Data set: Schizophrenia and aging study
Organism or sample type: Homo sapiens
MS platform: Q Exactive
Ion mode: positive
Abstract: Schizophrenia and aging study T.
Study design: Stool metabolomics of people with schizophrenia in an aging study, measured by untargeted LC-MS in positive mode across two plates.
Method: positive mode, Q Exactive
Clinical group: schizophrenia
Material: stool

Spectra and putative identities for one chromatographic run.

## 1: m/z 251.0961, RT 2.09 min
strong (>30%): 251.0960 [C11H15N4OS+ precursor]
medium (5-30%): 210.0697 [C9H12N3OS+] 220.0776 [C10H12N4S+•]
weak (<5%): 211.0738 192.0593 [C9H10N3S+] 183.0589 [C8H11N2OS+] 234.0695
The ion is C11H15N4OS+.

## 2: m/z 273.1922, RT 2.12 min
strong (>30%): 273.1922 [C12H25N4O3+ precursor]
medium (5-30%): 158.0923 [C6H12N3O2+] 214.1439 [C11H20NO3+] 175.1190 [C6H15N4O2+] 175.1443 256.1658 [C12H22N3O3+] 70.0654 116.0708 [C5H10NO2+] 84.0809 [C5H10N+] 90.9766
C12H24N4O3, [M+H]+: Arg-C6:0 or an isomer (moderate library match). CCCCCC(=O)NC(CCCN=C(N)N)C(=O)O

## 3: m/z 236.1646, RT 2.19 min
strong (>30%): 236.1644 [C14H22NO2+ precursor] 136.1124 [C9H14N+]
medium (5-30%): 123.0792 101.0597 [C5H9O2+] 90.9765 137.1158 213.9229 55.0547 [C4H7+]
weak (<5%): 121.0650 [C8H9O+] 83.0492 [C5H7O+]
The ion is C14H22NO2+. May be an in-source fragment.

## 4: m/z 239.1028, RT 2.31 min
strong (>30%): 225.0869 [C10H13N2O4+]
medium (5-30%): 197.0924 [C9H13N2O3+] 221.1281 194.1178 89.0597 [C4H9O2+] 239.1027 [C11H15N2O4+ precursor] 175.1232 211.1441 130.0502 [C5H8NO3+] 133.0860
Likely formula C11H14N2O4 ([M+H]+, ion C11H15N2O4+).

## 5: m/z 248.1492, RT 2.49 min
strong (>30%): 118.0863 [C5H12NO2+]
medium (5-30%): 230.1385 [C11H20NO4+] 72.0446 [C3H6NO+] 202.1077 [C9H16NO4+] 248.1491 [C11H22NO5+ precursor] 184.0970 [C9H14NO3+] 119.0897 116.0343 [C4H6NO3+]
weak (<5%): 102.0550 [C4H8NO2+] 85.0648
The ion is C11H22NO5+. Likely class: Carboxylic acids and derivatives.

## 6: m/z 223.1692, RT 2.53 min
strong (>30%): 95.0855 [C7H11+] 81.0700 [C6H9+] 109.1013 [C8H13+] 107.0856 [C8H11+]
medium (5-30%): 123.1169 [C9H15+] 163.1480 [C12H19+] 223.1693 [C14H23O2+ precursor] 205.1588 [C14H21O+] 67.0545 [C5H7+] 121.1013 [C9H13+]
The ion is C14H23O2+.

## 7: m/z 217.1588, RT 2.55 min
strong (>30%): 119.0857 [C9H11+] 173.1327 [C13H17+] 133.1013 [C10H13+] 217.1588 [C15H21O+ precursor]
medium (5-30%): 172.1333 173.1178 145.1013 [C11H13+] 80.9480 155.1070 174.1364
The ion is C15H21O+.

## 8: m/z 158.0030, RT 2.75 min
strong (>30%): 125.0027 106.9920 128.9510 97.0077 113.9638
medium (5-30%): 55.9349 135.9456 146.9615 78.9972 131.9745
No annotation.

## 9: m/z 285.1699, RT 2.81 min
strong (>30%): 115.0755 [C6H11O2+] 203.1433 [C14H19O+] 159.1168 [C12H15+] 119.0858 [C9H11+]
medium (5-30%): 221.1540 [C14H21O2+] 73.0650 [C4H9O+] 163.1117 [C11H15O+] 69.0702 [C5H9+] 204.1467 97.0648 [C6H9O+]
The ion is C15H25O5+.

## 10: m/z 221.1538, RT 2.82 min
strong (>30%): 159.1169 [C12H15+] 119.0857 [C9H11+] 115.0755 [C6H11O2+] 90.9766 95.0855 [C7H11+] 73.0650 [C4H9O+]
medium (5-30%): 161.1326 [C12H17+] 69.0702 [C5H9+] 203.1434 [C14H19O+] 81.0700 [C6H9+]
The ion is C14H21O2+.

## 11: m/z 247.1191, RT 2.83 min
strong (>30%): 187.0869 [C11H11N2O+] 124.0872 [C6H10N3+]
medium (5-30%): 230.0922 [C12H12N3O2+] 204.1133 [C11H14N3O+] 159.0917 [C10H11N2+] 188.0905 231.1382 188.0709 [C11H10NO2+] 169.0858 118.0861
Likely formula C12H14N4O2 ([M+H]+, ion C12H15N4O2+).
Ranked candidates: 2-amino-N-carbamoyl-3-(1H-indol-3-yl)propanamide, NC(=O)NC(=O)C(N)Cc1c[nH]c2ccccc12 as [M+H]+, p=14%; 2-imino-5-(1H-indol-3-ylmethyl)-5H-1,3-oxazol-4-ol, N=C1N=C(O)C(Cc2c[nH]c3ccccc23)O1 as [M+NH4]+, p=9%; something else, p=77%

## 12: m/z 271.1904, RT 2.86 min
strong (>30%): 235.1690 [C15H23O2+] 107.0857 [C8H11+] 223.1693 [C14H23O2+] 95.0856 [C7H11+]
medium (5-30%): 81.0700 [C6H9+] 119.0855 [C9H11+] 175.1482 [C13H19+] 158.1177 86.0965 133.1015 [C10H13+]
Formula C15H26O4 ([M+H]+), rings plus double bonds: 3. No structure assigned.

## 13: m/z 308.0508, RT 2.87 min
strong (>30%): 198.0320 [C9H9ClNO2+]
medium (5-30%): 152.0262 [C8H7ClN+] 308.0505 [C15H15ClNO2S+ precursor] 200.0290 126.0915 170.0367 [C8H9ClNO+] 169.0051 [C8H6ClO2+] 199.0353 291.1702 164.0706
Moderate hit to Clopidogrel carboxylic acid, c1ccc(Cl)c(C(C(=O)O)N2CCc3sccc3C2)c1; C15H14ClNO2S as [M+H]+. The formula is firmer than the structure.

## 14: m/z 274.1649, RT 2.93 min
strong (>30%): 239.1277 [C13H19O4+] 113.0599 [C6H9O2+] 193.1227 [C12H17O2+] 111.0805 [C7H11O+] 101.0598 [C5H9O2+] 211.1330 [C12H19O3+] 221.1172 [C13H17O3+] 111.0442 [C6H7O2+] 257.1387 [C13H21O5+]
medium (5-30%): 95.0858 [C7H11+]
The ion is C13H24NO5+.

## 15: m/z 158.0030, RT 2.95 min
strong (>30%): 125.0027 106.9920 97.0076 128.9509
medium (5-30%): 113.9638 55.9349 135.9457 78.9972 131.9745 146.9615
Not annotated.

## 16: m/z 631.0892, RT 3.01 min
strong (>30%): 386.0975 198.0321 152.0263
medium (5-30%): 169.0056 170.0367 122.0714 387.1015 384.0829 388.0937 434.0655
Not annotated.

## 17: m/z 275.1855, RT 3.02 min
strong (>30%): 161.1324 [C12H17+] 179.1432 [C12H19O+] 95.0855 [C7H11+] 81.0700 [C6H9+] 239.1645 [C14H23O3+] 135.1171 [C10H15+] 119.0857 [C9H11+] 93.0699 [C7H9+] 105.0700 [C8H9+] 121.1013 [C9H13+]
Likely formula C14H26O5 ([M+H]+, ion C14H27O5+).

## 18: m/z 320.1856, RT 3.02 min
strong (>30%): 133.0650 [C9H9O+] 196.0972 [C10H14NO3+]
medium (5-30%): 173.0963 [C12H13O+] 108.0808 147.0806 [C10H11O+] 191.1070 [C12H15O2+] 267.1378 [C18H19O2+] 239.1069 [C16H15O2+] 134.0684 126.0916
The ion is C18H26NO4+.

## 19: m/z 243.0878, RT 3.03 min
strong (>30%): 243.0877 [C12H11N4O2+ precursor]
medium (5-30%): 172.0870 [C10H10N3+] 216.0768 [C11H10N3O2+]
weak (<5%): 200.0823 [C11H10N3O+] 173.0905 217.0804 198.0668 [C11H8N3O+] 174.1028 218.0922 190.0977
[M+H]+, C12H10N4O2, Cc1cc2nc3nc(O)nc(O)c3nc2cc1C, lumichrome [level 2]. Compound class: Pteridines and derivatives.

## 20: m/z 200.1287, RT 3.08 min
strong (>30%): 126.0916 [C7H12NO+] 200.1285 [C10H18NO3+ precursor]
medium (5-30%): 83.0856 [C6H11+] 128.9509 55.0547 [C4H7+] 131.9745 127.0949 128.1436 [C8H18N+]
weak (<5%): 135.9458 146.9614
The ion is C10H18NO3+.

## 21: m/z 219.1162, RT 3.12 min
strong (>30%): 142.0864 [C7H12NO2+] 90.9766
medium (5-30%): 149.0744 [C5H13N2OS+] 191.0707 219.1144 [C9H19N2O2S+ precursor] 132.0481 [C5H10NOS+] 71.0494 [C4H7O+] 100.0757 [C5H10NO+] 72.0446 [C3H6NO+] 102.0374 [C4H8NS+]
Likely formula C9H18N2O2S ([M+H]+, ion C9H19N2O2S+). Likely class: Carboxylic acids and derivatives.
Ranked candidates for C9H18N2O2S [M+H]+: CC(C)C(=O)NCCC(=O)NCCS (in silico), p=16%; N-[3-oxo-3-(2-sulfanylethylamino)propyl]butanamide, CCCC(=O)NCCC(=O)NCCS, p=8%; something else, p=76%

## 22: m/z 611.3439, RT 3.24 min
strong (>30%): 344.1726 [C19H24N2O4+•] 468.2487 [C26H34N3O5+] 343.1654 [C19H23N2O4+] 301.1544 [C17H21N2O3+]
medium (5-30%): 180.1019 [C10H14NO2+] 345.1757 593.3331 [C33H45N4O6+] 469.2528 83.0856 [C6H11+] 126.0915 [C7H12NO+]
Likely formula C33H46N4O7 ([M+H]+, ion C33H47N4O7+). Likely class: Tetrapyrroles and derivatives.

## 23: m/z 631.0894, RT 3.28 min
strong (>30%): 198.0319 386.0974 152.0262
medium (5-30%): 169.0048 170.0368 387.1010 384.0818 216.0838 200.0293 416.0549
No confident match or formula.

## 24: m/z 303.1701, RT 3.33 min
strong (>30%): 150.0913 [C9H12NO+] 180.1021 [C10H14NO2+] 178.0863 [C10H12NO2+] 126.0915 [C7H12NO+] 83.0856 [C6H11+] 136.0759 [C8H10NO+]
medium (5-30%): 108.0808 [C7H10N+] 90.9766 55.0546 [C4H7+] 275.1747 [C16H23N2O2+]
The ion is C17H23N2O3+.

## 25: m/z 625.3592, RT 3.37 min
strong (>30%): 344.1728 [C19H24N2O4+•] 468.2488 [C26H34N3O5+] 122.0714 [C6H8N3+] 301.1545 [C17H21N2O3+] 343.1649 [C19H23N2O4+]
medium (5-30%): 469.2528 329.1498 [C18H21N2O4+] 345.1759 593.3315 83.0855 [C6H11+]
Likely formula C34H48N4O7 ([M+H]+, ion C34H49N4O7+). Likely class: Tetrapyrroles and derivatives.

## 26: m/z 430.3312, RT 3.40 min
strong (>30%): 430.3315 [C27H44NO3+ precursor]
medium (5-30%): 128.0708 [C6H10NO2+]
weak (<5%): 161.1325 [C12H17+] 122.0714 86.0964 [C5H12N+] 140.1074 [C8H14NO+] 81.0336 [C5H5O+] 226.9521 90.9766 100.0757 [C5H10NO+]
The ion is C27H44NO3+.

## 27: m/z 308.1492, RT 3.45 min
strong (>30%): 290.1386 [C16H20NO4+] 140.1072 [C8H14NO+] 165.0548 [C9H9O3+] 308.1488 [C16H22NO5+ precursor] 123.0442 [C7H7O2+] 263.1272 [C15H19O4+] 290.2110 95.0490 [C6H7O+] 245.1171 [C15H17O3+] 123.1169 [C9H15+]
The ion is C16H22NO5+.

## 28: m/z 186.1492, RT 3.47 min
strong (>30%): 95.0855 [C7H11+] 81.0700 [C6H9+]
medium (5-30%): 109.0648 [C7H9O+] 84.9598 72.0810 163.9400 159.1015 123.0805 [C8H11O+] 123.1169 [C9H15+] 141.0913 [C8H13O2+]
The ion is C10H20NO2+.

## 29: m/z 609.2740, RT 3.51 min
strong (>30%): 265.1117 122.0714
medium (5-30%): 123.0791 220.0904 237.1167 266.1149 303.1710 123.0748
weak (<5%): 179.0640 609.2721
Not annotated.

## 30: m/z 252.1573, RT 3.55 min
strong (>30%): 252.1569 [C12H23NNaO3+ precursor]
medium (5-30%): 123.0805 [C8H11O+] 137.0601 [C8H9O2+] 87.0440 [C4H7O2+]
weak (<5%): 165.0884 [C8H14NaO2+] 177.1276 [C12H17O+] 119.0858 [C9H11+] 133.1015 [C10H13+] 69.0701 [C5H9+] 212.7677
Likely formula C12H23NO3 ([M+Na]+, ion C12H23NNaO3+). Likely class: Fatty Acyls. Another ion of the same compound would help confirm this.
